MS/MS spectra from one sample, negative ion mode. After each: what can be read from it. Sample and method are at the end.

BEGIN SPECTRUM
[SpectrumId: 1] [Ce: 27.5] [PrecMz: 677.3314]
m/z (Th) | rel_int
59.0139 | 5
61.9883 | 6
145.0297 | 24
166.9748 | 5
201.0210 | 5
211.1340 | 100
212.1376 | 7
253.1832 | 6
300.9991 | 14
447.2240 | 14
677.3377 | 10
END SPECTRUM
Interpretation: Unassigned.

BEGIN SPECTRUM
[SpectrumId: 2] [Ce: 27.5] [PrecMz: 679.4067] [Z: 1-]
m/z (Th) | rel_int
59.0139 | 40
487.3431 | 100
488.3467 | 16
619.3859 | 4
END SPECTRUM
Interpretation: The ion is C37H59O11-. Class: Prenol lipids. Estimated probability 1.00.

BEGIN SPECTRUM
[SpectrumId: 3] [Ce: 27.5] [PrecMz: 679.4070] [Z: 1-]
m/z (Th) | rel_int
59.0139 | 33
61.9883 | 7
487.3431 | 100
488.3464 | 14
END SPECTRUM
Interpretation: The ion is C37H59O11-. Class: Prenol lipids. Estimated probability 1.00.

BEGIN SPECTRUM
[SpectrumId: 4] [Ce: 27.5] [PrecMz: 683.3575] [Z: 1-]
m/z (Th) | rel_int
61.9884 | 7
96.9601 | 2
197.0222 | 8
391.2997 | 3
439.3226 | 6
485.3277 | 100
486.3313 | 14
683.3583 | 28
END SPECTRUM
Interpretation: C36H56ClO10-; most likely C36H56O10 as [M+Cl]-. No structure assigned. Class: Prenol lipids. Estimated probability 0.90.

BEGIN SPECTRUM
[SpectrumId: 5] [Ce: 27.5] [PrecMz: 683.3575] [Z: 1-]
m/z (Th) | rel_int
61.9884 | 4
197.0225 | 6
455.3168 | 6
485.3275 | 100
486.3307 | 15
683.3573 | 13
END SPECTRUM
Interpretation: C36H56ClO10-; most likely C36H56O10 as [M+Cl]-. No structure assigned. Class: Prenol lipids. Estimated probability 0.90.

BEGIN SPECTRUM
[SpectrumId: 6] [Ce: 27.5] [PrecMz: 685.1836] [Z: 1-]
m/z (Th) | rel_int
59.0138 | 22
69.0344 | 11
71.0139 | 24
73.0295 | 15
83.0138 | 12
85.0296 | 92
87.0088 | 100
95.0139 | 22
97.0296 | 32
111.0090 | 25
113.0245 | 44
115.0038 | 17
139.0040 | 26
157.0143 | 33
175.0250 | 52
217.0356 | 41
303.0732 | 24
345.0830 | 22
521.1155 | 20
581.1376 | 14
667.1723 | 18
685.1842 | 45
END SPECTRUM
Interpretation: C26H37O21-; most likely C26H38O21 as [M-H]-. No structure assigned. Class: Organooxygen compounds. Estimated probability 0.95.

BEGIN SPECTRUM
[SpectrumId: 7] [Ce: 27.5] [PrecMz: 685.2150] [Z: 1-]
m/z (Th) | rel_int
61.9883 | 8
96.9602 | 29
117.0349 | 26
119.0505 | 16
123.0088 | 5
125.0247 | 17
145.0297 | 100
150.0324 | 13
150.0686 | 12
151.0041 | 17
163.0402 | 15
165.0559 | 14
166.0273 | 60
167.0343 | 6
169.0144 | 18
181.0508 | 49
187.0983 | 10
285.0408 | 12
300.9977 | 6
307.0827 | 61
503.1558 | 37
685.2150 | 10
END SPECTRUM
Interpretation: The ion is C34H37O15-. Estimated probability 1.00.

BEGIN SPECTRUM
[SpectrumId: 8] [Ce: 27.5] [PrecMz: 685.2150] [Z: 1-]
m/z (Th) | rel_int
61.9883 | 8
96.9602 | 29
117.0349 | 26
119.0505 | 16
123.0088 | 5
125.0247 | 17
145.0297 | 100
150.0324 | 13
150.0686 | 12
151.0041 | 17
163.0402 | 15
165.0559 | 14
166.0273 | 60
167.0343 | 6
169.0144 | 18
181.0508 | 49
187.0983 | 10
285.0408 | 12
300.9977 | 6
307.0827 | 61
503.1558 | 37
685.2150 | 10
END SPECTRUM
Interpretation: The ion is C34H37O15-. Estimated probability 1.00.

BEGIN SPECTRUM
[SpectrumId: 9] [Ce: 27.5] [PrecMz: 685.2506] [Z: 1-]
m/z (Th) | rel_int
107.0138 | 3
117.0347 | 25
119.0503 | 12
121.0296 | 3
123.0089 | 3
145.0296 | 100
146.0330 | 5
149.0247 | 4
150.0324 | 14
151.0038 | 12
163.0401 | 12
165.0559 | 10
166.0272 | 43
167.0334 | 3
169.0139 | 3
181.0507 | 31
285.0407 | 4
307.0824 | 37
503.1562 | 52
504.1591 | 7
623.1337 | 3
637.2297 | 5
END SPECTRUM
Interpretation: C35H41O14-; most likely C35H42O14 as [M-H]-. No structure assigned. Class: Lignan glycosides. Estimated probability 0.96.

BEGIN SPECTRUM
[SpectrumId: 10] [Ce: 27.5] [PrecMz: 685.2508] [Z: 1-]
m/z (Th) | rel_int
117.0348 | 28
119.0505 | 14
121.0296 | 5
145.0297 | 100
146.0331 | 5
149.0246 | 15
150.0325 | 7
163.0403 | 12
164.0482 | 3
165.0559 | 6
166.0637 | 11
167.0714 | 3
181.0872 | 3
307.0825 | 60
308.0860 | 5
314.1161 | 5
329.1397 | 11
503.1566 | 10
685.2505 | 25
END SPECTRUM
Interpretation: C35H41O14-; most likely C35H42O14 as [M-H]-. No structure assigned. Class: Lignan glycosides. Estimated probability 0.97.

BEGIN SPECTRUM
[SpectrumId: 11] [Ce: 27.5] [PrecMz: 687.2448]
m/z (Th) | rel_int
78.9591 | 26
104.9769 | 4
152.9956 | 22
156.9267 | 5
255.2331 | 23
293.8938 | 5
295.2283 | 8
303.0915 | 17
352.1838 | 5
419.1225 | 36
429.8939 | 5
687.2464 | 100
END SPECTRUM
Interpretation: Unknown.

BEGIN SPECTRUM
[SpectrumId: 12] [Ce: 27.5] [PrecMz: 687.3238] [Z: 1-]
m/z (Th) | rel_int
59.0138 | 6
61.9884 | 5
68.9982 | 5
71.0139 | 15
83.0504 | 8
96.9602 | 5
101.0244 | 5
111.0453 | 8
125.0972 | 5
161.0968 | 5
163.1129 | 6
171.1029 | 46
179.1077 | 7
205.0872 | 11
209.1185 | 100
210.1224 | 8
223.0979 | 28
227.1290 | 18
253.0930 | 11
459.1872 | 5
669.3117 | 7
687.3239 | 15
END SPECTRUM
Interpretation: Best ion formula, uncertain: C33H51O15-. Estimated probability 0.81.

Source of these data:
Study organism: Punica granatum
MS platform: Q Exactive
Dataset: Reference metabolome of Punica granatum, several tissues, redundant spectra removed
